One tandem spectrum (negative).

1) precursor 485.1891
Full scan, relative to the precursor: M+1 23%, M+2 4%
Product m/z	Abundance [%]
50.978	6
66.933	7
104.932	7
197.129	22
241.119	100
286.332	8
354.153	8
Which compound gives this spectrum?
Unassigned. RT 103 s. CE 57.

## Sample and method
Instrument: Thermo Q Exactive HF hybrid Orbitrap
Treatment: Lobelinehydrochloride
Dose: 20 µM
Run type: medium control
Material: bacterial growth medium
Medium: Brain Heart Infusion
Sample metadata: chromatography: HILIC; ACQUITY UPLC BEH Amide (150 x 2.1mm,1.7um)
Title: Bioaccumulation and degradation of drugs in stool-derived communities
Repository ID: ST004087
